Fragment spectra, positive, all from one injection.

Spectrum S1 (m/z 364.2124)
  55.055=8 C4H7+
  83.050=51 C5H7O+
  131.086=9 C10H11+
  135.081=4 C9H11O+
  145.101=12 C11H13+
  159.081=4 C11H11O+
  159.117=6 C12H15+
  173.096=22 C12H13O+ loss of C8H17NO4
  173.133=10 C13H17+ loss of C7H13NO5
  201.128=26 C14H17O+ loss of C6H13NO4
  219.139=7 C14H19O2+ loss of C6H11NO3
  229.123=18 C15H17O2+ loss of C5H13NO3
  247.133=100 C15H19O3+ loss of C5H11NO2
  347.186=12 C20H27O5+ loss of NH3
-> Composition C20H30NO5+; not identified further.

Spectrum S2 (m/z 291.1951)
  57.034=100 C3H5O+
  67.055=89 C5H7+
  79.055=53 C6H7+
  91.054=77 C7H7+
  92.027=66
  101.003=50
  105.070=54 C8H9+ loss of C10H18O3
  109.064=51 C7H9O+ loss of C11H18O2
  131.085=58 C10H11+ loss of C8H16O3
  135.080=62 C9H11O+ loss of C9H16O2
  217.158=68 C15H21O+ loss of C3H6O2
  273.184=97 C18H25O2+ loss of H2O
  291.194=67 C18H27O3+ (precursor)
-> Composition C18H27O3+; not identified further.

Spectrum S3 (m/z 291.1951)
  57.034=34 C3H5O+
  81.070=41 C6H9+
  91.055=39 C7H7+
  92.030=61
  119.086=69 C9H11+ loss of C9H16O3
  125.096=36 C8H13O+ loss of C10H14O2
  147.081=43 C10H11O+ loss of C8H16O2
  273.184=100 C18H25O2+ loss of H2O
  291.195=75 C18H27O3+ (precursor)
-> Composition C18H27O3+; not identified further.

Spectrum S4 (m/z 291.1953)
  55.055=24 C4H7+
  57.034=17 C3H5O+
  67.055=25 C5H7+
  69.070=14 C5H9+
  79.021=29
  79.054=33 C6H7+
  81.070=48 C6H9+
  83.086=20 C6H11+
  91.054=41 C7H7+
  92.027=10
  93.070=18 C7H9+ loss of C11H18O3
  95.049=9 C6H7O+ loss of C12H20O2
  95.085=11 C7H11+ loss of C11H16O3
  97.101=35 C7H13+ loss of C11H14O3
  105.070=18 C8H9+ loss of C10H18O3
  107.085=22 C8H11+ loss of C10H16O3
  109.101=12 C8H13+ loss of C10H14O3
  117.070=22 C9H9+ loss of C9H18O3
  119.085=56 C9H11+ loss of C9H16O3
  121.064=9 C8H9O+ loss of C10H18O2
  125.096=30 C8H13O+ loss of C10H14O2
  129.070=11 C10H9+ loss of C8H18O3
  131.085=29 C10H11+ loss of C8H16O3
  133.101=11 C10H13+ loss of C8H14O3
  135.080=14 C9H11O+ loss of C9H16O2
  143.085=14 C11H11+ loss of C7H16O3
  145.101=35 C11H13+ loss of C7H14O3
  147.080=51 C10H11O+ loss of C8H16O2
  157.102=9 C12H13+ loss of C6H14O3
  159.116=12 C12H15+ loss of C6H12O3
  161.096=11 C11H13O+ loss of C7H14O2
  189.112=21
  249.148=13
  255.174=9
  273.184=100 C18H25O2+ loss of H2O
  291.194=86 C18H27O3+ (precursor)
-> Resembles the [M+H-H2O]+ spectrum of FA 18:3;O2 (m/z 293.2111); the precursor differs by -H2. Ion formula C18H27O3+. The scaffold is a hypothesis.

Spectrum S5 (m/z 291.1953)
  55.055=22 C4H7+
  79.022=53
  79.055=26 C6H7+
  81.070=36 C6H9+
  91.055=31 C7H7+
  92.030=33
  97.101=30 C7H13+ loss of C11H14O3
  119.085=63 C9H11+ loss of C9H16O3
  125.096=31 C8H13O+ loss of C10H14O2
  131.086=35 C10H11+ loss of C8H16O3
  145.101=41 C11H13+ loss of C7H14O3
  147.081=50 C10H11O+ loss of C8H16O2
  189.112=20
  273.185=100 C18H25O2+ loss of H2O
  291.195=94 C18H27O3+ (precursor)
-> Composition C18H27O3+; not identified further.

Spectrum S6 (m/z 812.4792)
  71.050=38
  75.045=12 C3H7O2+
  83.050=18 C5H7O+
  85.029=90 C4H5O2+
  111.044=11 C6H7O2+
  127.039=12 C6H7O3+
  129.055=39 C6H9O3+
  135.117=13
  145.050=11 C6H9O4+
  147.065=11 C6H11O4+
  189.164=13 C14H21+
  309.117=14 C12H21O9+
  423.326=71 C29H43O2+
  451.321=9 C30H43O3+
  469.332=100 C30H45O4+
  487.342=13 C30H47O5+
-> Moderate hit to Urs-12-ene-27,28-dioic acid, 3-[(6-deoxy-3-O-hexopyranosylhexopyranosyl)oxy]-, (3beta,5xi,9xi,18xi,19xi,20xi)-, CC1CCC2(C(=O)O)CCC3(C(=O)O)C(=CCC4C5(C)CCC(OC6OC(C)C(O)C(OC7OC(CO)C(O)C(O)C7O)C6O)C(C)(C)C5CCC43C)C2C1C; C42H66O14 as [M+NH4]+. The formula is firmer than the structure. Alternative with the same formula: CC1CCC2(C(=O)O)CCC3(C(=O)O)C(=CCC4C5(C)CCC(OC6OC(C)C(OC7OC(CO)C(O)C(O)C7O)C(O)C6O)C(C)(C)C5CCC43C)C2C1C.

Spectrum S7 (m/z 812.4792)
  71.050=53 C4H7O+
  83.049=36 C5H7O+
  85.029=100 C4H5O2+
  92.025=16
  111.044=21 C6H7O2+
  121.101=15 C9H13+
  129.054=52 C6H9O3+
  135.117=16 C10H15+
  147.065=16 C6H11O4+
  189.164=21 C14H21+
  203.180=15 C15H23+
  309.117=18
  377.320=18 C28H41+
  423.325=85 C29H43O2+
  441.334=15
  469.330=96 C30H45O4+
-> [M+NH4]+ of C42H66O14; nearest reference CC1CCC2(C(=O)O)CCC3(C(=O)O)C(=CCC4C5(C)CCC(OC6OC(C)C(OC7OC(CO)C(O)C(O)C7O)C(O)C6O)C(C)(C)C5CCC43C)C2C1C, or a close isomer.

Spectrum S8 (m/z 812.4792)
  71.050=37 C4H7O+
  83.049=41 C5H7O+
  85.029=93 C4H5O2+
  92.029=77
  111.044=48 C6H7O2+
  129.054=41 C6H9O3+
  423.323=79
  469.332=100 C30H45O4+
-> [M+NH4]+ of C42H66O14: CC1CCC2(C(=O)O)CCC3(C(=O)O)C(=CCC4C5(C)CCC(OC6OC(C)C(OC7OC(CO)C(O)C(O)C7O)C(O)C6O)C(C)(C)C5CCC43C)C2C1C, or an isomer much like it.
Possible structures for C42H66O14 [M+NH4]+ (probability): CC1CCC2(C(=O)O)CCC3(C(=O)O)C(=CCC4C5(C)CCC(OC6OC(C)C(O)C(OC7OC(CO)C(O)C(O)C7O)C6O)C(C)(C)C5CCC43C)C2C1C 6% | CC1CCC2(C(=O)OC3OC(CO)C(O)C(O)C3O)CCC3(C(=O)O)C(=CCC4C5(C)CCC(OC6OC(C)C(O)C(O)C6O)C(C)(C)C5CCC43C)C2C1C 3% | CC1CCC2(C(=O)O)CCC3(C(=O)O)C(=CCC4C5(C)CCC(OC6OC(C)C(OC7OC(CO)C(O)C(O)C7O)C(O)C6O)C(C)(C)C5CCC43C)C2C1C 3% | something else 88%

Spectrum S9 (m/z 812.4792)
  75.045=53 C3H7O2+
  85.029=100 C4H5O2+
  92.030=38
  129.055=48 C6H9O3+
  423.325=57 C29H43O2+
  469.333=92 C30H45O4+
-> [M+NH4]+ of C42H66O14: CC1CCC2(C(=O)O)CCC3(C(=O)O)C(=CCC4C5(C)CCC(OC6OC(C)C(O)C(OC7OC(CO)C(O)C(O)C7O)C6O)C(C)(C)C5CCC43C)C2C1C, or an isomer much like it.

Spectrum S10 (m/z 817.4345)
  92.027=19
  349.112=17 C12H22NaO10+
  773.446=100 C41H66NaO12+ loss of CO2
  817.434=80 C42H66NaO14+ (precursor)
-> Composition C42H66NaO14+; not identified further. Class: Prenol lipids.
Possible structures for C42H66O14 [M+Na]+ (probability): CC1CCC2(C(=O)O)CCC3(C(=O)O)C(=CCC4C5(C)CCC(OC6OC(C)C(OC7OC(CO)C(O)C(O)C7O)C(O)C6O)C(C)(C)C5CCC43C)C2C1C 13% | something else 87%

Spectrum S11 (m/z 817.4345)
  92.030=25
  349.111=17 C12H22NaO10+
  773.443=83 C41H66NaO12+ loss of CO2
  817.432=100 C42H66NaO14+ (precursor)
-> Composition C42H66NaO14+; not identified further.
Possible structures for C42H66O14 [M+Na]+ (probability): CC1CCC2(C(=O)O)CCC3(C(=O)O)C(=CCC4C5(C)CCC(OC6OC(C)C(OC7OC(CO)C(O)C(O)C7O)C(O)C6O)C(C)(C)C5CCC43C)C2C1C 13% | something else 87%

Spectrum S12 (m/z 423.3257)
  81.070=12 C6H9+
  95.086=20 C7H11+
  107.086=16 C8H11+
  121.101=12 C9H13+
  135.117=13 C10H15+
  189.164=14 C14H21+
  229.195=10 C17H25+ loss of C12H18O2
  239.180=12 C18H23+ loss of C11H20O2
  273.185=10 C18H25O2+ loss of C11H18
  281.226=19 C21H29+ loss of C8H14O2
  285.184=15 C19H25O2+ loss of C10H18
  377.321=27 C28H41+ loss of CH2O2
  423.325=100 C29H43O2+ (precursor)
-> Composition C29H43O2+; not identified further.

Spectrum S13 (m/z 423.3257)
  95.086=25 C7H11+
  281.227=16 C21H29+ loss of C8H14O2
  377.321=17 C28H41+ loss of CH2O2
  423.326=100 C29H43O2+ (precursor)
-> Composition C29H43O2+; not identified further.

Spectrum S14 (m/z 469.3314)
  69.071=6 C5H9+
  81.070=9 C6H9+
  83.086=5 C6H11+
  92.028=13
  93.070=12 C7H9+
  95.086=20 C7H11+
  105.070=12 C8H9+
  107.086=24 C8H11+
  109.101=13 C8H13+
  119.085=20 C9H11+
  121.101=23 C9H13+
  123.116=9 C9H15+
  133.101=14 C10H13+
  135.117=33 C10H15+
  147.117=13 C11H15+
  149.133=15 C11H17+
  159.117=5 C12H15+
  161.133=8 C12H17+
  163.148=6 C12H19+
  173.133=7 C13H17+
  175.148=9 C13H19+
  177.164=5 C13H21+
  187.149=6 C14H19+
  189.164=42 C14H21+
  191.179=16 C14H23+
  199.148=6 C15H19+
  201.164=8 C15H21+
  203.179=15 C15H23+
  227.180=6 C17H23+
  233.154=6 C15H21O2+
  263.165=8 C16H23O3+
  405.316=5 C29H41O+ loss of CH2O2 + H2O
  423.327=20 C29H43O2+ loss of CH2O2
  433.309=5 C30H41O2+ loss of 2 H2O
  451.320=23 C30H43O3+ loss of H2O
  469.331=100 C30H45O4+ (precursor)
-> Composition C30H45O4+; not identified further. Possibly formed in the source. Co-elutes with S8, which gives this ion as a fragment: possibly formed in the source.

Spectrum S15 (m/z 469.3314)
  69.071=5
  81.070=8 C6H9+
  92.028=8
  93.070=9 C7H9+
  95.086=19 C7H11+
  105.070=12 C8H9+
  107.086=17 C8H11+
  109.101=14 C8H13+
  119.086=14 C9H11+
  121.101=17 C9H13+
  123.117=9 C9H15+
  133.102=13 C10H13+
  135.117=30 C10H15+
  145.102=5 C11H13+
  147.117=13 C11H15+
  149.133=15 C11H17+
  161.133=6 C12H17+
  163.149=7 C12H19+
  175.148=6 C13H19+
  189.164=29 C14H21+
  191.180=12 C14H23+
  201.164=6 C15H21+
  203.179=12 C15H23+
  263.166=5
  377.321=9
  423.326=16 C29H43O2+ loss of CH2O2
  451.321=23 C30H43O3+ loss of H2O
  469.331=100 C30H45O4+ (precursor)
-> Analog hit: 3-Hydroxy-11-ursen-28,13-olide | CC1CCC23CCC4(C)C5(C)CCC6C(C)(C)C(O)CCC6(C)C5C=CC4(OC2=O)C3C1C | [M+H]+ | delta +13.9793 | +O -H2. That gives C30H44O4 ([M+H]+). The formula is firmer than the structure. May be an in-source fragment of S9.

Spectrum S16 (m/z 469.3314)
  81.070=12 C6H9+
  92.031=7
  93.070=10 C7H9+
  95.086=23 C7H11+
  105.070=14 C8H9+
  107.086=26 C8H11+
  109.101=15 C8H13+
  119.085=23 C9H11+
  121.101=25 C9H13+
  123.117=12 C9H15+
  133.101=14 C10H13+
  135.117=35 C10H15+
  147.117=15 C11H15+
  149.133=16 C11H17+
  161.133=10 C12H17+
  163.149=10 C12H19+
  175.149=9 C13H19+
  189.164=41 C14H21+
  191.179=16 C14H23+
  201.165=8 C15H21+
  203.180=16 C15H23+
  233.154=9
  263.165=8
  405.314=9
  423.326=16 C29H43O2+ loss of CH2O2
  433.311=7
  451.322=24 C30H43O3+ loss of H2O
  469.332=100 C30H45O4+ (precursor)
-> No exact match. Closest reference: 3-Hydroxy-11-ursen-28,13-olide, CC1CCC23CCC4(C)C5(C)CCC6C(C)(C)C(O)CCC6(C)C5C=CC4(OC2=O)C3C1C ([M+H]+ 455.3520), shifted by +13.9793 (+O -H2). Likely C30H44O4, observed as [M+H]+. The scaffold is a hypothesis.

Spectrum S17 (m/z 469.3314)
  92.025=13 C6H4O+•
  93.070=12 C7H9+
  95.086=29 C7H11+
  105.070=14 C8H9+
  107.085=26 C8H11+
  119.085=20 C9H11+
  121.101=23 C9H13+
  123.116=12 C9H15+
  133.101=16 C10H13+
  135.116=29 C10H15+
  149.132=18 C11H17+
  189.163=38 C14H21+
  191.179=14 C14H23+
  423.326=13 C29H43O2+ loss of CH2O2
  451.320=25 C30H43O3+ loss of H2O
  469.330=100 C30H45O4+ (precursor)
-> Composition C30H45O4+; not identified further. Possibly formed in the source.

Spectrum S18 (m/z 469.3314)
  81.070=36 C6H9+
  92.026=29 C6H4O+•
  95.085=42 C7H11+
  107.086=49 C8H11+
  119.086=34 C9H11+
  121.101=34 C9H13+
  133.101=35 C10H13+
  173.132=28 C13H17+
  199.148=29 C15H19+
  201.164=38 C15H21+
  405.315=45 C29H41O+ loss of CH2O2 + H2O
  423.326=30 C29H43O2+ loss of CH2O2
  433.310=44 C30H41O2+ loss of 2 H2O
  451.320=100 C30H43O3+ loss of H2O
  469.332=79 C30H45O4+ (precursor)
-> Composition C30H45O4+; not identified further. Possibly formed in the source.
